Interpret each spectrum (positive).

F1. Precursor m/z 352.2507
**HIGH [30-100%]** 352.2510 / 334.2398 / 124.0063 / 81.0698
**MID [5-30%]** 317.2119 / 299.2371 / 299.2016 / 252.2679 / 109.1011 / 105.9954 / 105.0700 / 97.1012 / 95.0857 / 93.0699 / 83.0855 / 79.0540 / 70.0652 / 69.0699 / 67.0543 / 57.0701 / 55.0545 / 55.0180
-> Likely formula C17H37NO4S ([M+H]+, ion C17H38NO4S+). Class: Organic sulfonic acids and derivatives. RT = 6.9 min.
Candidates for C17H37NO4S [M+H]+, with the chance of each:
Capnine, CC(C)CCCCCCCCCCCC(O)C(N)CS(=O)(=O)O: 30%
CCCCCCCCCCCCCCC(O)C(N)CS(=O)(=O)O (in silico): 8%
not listed: 62%
Fragment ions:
55.0180 = C3H3O+
55.0545 = C4H7+
57.0701 = C4H9+
67.0543 = C5H7+
69.0699 = C5H9+
70.0652 = C4H8N+
79.0540 = C6H7+
81.0698 = C6H9+
83.0855 = C6H11+
93.0699 = C7H9+
95.0857 = C7H11+
97.1012 = C7H13+
105.0700 = C8H9+
105.9954 = C2H4NO2S+
109.1011 = C8H13+
124.0063 = C2H6NO3S+
252.2679 = C17H34N+
334.2398 = C17H36NO3S+
352.2510 = C17H38NO4S+ (precursor)

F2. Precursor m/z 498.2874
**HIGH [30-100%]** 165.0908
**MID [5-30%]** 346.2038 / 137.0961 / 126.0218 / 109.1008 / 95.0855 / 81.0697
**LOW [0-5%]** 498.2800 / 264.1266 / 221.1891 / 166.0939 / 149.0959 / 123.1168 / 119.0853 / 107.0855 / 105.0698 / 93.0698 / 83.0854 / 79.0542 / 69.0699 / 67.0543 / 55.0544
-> The ion is C26H44NO6S+. Class: Prenol lipids. RT = 7.1 min.
Fragment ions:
67.0543 = C5H7+
81.0697 = C6H9+
95.0855 = C7H11+
109.1008 = C8H13+
126.0218 = C2H8NO3S+
137.0961 = C9H13O+
165.0908 = C10H13O2+
346.2038 = C17H32NO4S+

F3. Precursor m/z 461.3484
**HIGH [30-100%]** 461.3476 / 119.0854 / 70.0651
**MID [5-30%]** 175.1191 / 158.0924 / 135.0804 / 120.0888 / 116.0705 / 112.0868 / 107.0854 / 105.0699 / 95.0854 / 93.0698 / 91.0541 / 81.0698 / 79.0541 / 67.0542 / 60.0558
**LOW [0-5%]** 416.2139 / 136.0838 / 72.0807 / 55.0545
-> Tentative: FA 20:4 amide of arginine (C26H44N4O3, [M+H]+). RT = 6.6 min.
Fragment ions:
55.0545 = C4H7+
67.0542 = C5H7+
70.0651 = C4H8N+
72.0807 = C4H10N+
79.0541 = C6H7+
81.0698 = C6H9+
91.0541 = C7H7+
93.0698 = C7H9+
95.0854 = C7H11+
105.0699 = C8H9+
107.0854 = C8H11+
112.0868 = C5H10N3+
116.0705 = C5H10NO2+
119.0854 = C9H11+
158.0924 = C6H12N3O2+
175.1191 = C6H15N4O2+
461.3476 = C26H45N4O3+ (precursor)

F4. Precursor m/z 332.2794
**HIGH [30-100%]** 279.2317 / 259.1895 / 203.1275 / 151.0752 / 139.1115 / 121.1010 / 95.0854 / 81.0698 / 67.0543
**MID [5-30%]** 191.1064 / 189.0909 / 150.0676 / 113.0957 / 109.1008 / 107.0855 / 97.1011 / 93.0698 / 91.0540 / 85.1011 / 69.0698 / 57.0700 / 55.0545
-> Likely formula C18H34O4 ([M+NH4]+, ion C18H38NO4+). RT = 6.6 min.
Fragment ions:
55.0545 = C4H7+
57.0700 = C4H9+
67.0543 = C5H7+
69.0698 = C5H9+
81.0698 = C6H9+
85.1011 = C6H13+
91.0540 = C7H7+
93.0698 = C7H9+
95.0854 = C7H11+
97.1011 = C7H13+
107.0855 = C8H11+
109.1008 = C8H13+
113.0957 = C7H13O+
121.1010 = C9H13+
139.1115 = C9H15O+
151.0752 = C9H11O2+
203.1275 = C10H19O4+
259.1895 = C14H27O4+
279.2317 = C18H31O2+

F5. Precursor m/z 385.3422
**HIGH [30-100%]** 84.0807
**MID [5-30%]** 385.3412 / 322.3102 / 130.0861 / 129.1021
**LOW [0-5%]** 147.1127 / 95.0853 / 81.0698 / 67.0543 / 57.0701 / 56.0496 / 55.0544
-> Likely formula C22H44N2O3 ([M+H]+, ion C22H45N2O3+). Class: Carboxylic acids and derivatives. RT = 7.1 min.
Candidates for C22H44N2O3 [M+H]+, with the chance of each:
2-amino-6-(hexadecanoylamino)hexanoic acid, CCCCCCCCCCCCCCCC(=O)NCCCCC(N)C(=O)O: 18%
Lys-C16:0, CCCCCCCCCCCCCCCC(=O)NC(CCCCN)C(=O)O: 12%
not listed: 70%
Fragment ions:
84.0807 = C5H10N+
129.1021 = C6H13N2O+
130.0861 = C6H12NO2+
322.3102 = C21H40NO+
385.3412 = C22H45N2O3+ (precursor)

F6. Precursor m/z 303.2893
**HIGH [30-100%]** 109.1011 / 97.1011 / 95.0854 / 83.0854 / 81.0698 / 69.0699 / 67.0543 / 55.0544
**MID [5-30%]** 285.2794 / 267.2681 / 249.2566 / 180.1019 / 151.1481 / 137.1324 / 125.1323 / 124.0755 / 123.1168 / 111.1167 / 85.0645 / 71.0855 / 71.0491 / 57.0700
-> Level 3: related to the [M+H-H2O]+ ion of 9,10-Dihydroxystearic acid, CCCCCCCCC(O)C(O)CCCCCCCC(=O)O, with +H4 (+4.0313 Da). Ion formula C18H39O3+. Most simply four more hydrogens, position undetermined. Treat the relationship as a lead only. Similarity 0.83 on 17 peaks. RT = 6.7 min.
Fragment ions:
55.0544 = C4H7+
57.0700 = C4H9+
67.0543 = C5H7+
69.0699 = C5H9+
71.0855 = C5H11+
81.0698 = C6H9+
83.0854 = C6H11+
95.0854 = C7H11+
97.1011 = C7H13+
109.1011 = C8H13+
111.1167 = C8H15+
123.1168 = C9H15+
137.1324 = C10H17+
151.1481 = C11H19+
249.2566 = C18H33+
267.2681 = C18H35O+

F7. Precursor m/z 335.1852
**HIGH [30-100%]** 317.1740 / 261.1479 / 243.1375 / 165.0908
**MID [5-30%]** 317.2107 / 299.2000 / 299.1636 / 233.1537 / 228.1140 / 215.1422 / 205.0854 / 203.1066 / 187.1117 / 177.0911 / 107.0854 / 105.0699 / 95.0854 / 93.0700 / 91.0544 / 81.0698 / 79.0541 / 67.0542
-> The ion is C19H27O5+. RT = 6.5 min.
Fragment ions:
67.0542 = C5H7+
79.0541 = C6H7+
81.0698 = C6H9+
91.0544 = C7H7+
93.0700 = C7H9+
95.0854 = C7H11+
105.0699 = C8H9+
107.0854 = C8H11+
165.0908 = C10H13O2+
177.0911 = C11H13O2+
187.1117 = C13H15O+
203.1066 = C13H15O2+
205.0854 = C12H13O3+
215.1422 = C15H19O+
228.1140 = C15H16O2+•
233.1537 = C15H21O2+
243.1375 = C16H19O2+
261.1479 = C16H21O3+
299.1636 = C19H23O3+
317.1740 = C19H25O4+

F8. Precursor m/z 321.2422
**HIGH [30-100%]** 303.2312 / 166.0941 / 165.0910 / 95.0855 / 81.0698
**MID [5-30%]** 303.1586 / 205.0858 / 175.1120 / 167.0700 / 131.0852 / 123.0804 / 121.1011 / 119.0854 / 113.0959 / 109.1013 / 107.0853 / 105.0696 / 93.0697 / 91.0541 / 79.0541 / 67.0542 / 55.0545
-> The ion is C20H33O3+. RT = 6.5 min.
Fragment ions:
55.0545 = C4H7+
67.0542 = C5H7+
79.0541 = C6H7+
81.0698 = C6H9+
91.0541 = C7H7+
93.0697 = C7H9+
95.0855 = C7H11+
105.0696 = C8H9+
107.0853 = C8H11+
109.1013 = C8H13+
113.0959 = C7H13O+
119.0854 = C9H11+
121.1011 = C9H13+
123.0804 = C8H11O+
131.0852 = C10H11+
165.0910 = C10H13O2+
167.0700 = C9H11O3+
175.1120 = C12H15O+
303.2312 = C20H31O2+

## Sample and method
Species: Mus musculus
Instrument: Q Exactive
Data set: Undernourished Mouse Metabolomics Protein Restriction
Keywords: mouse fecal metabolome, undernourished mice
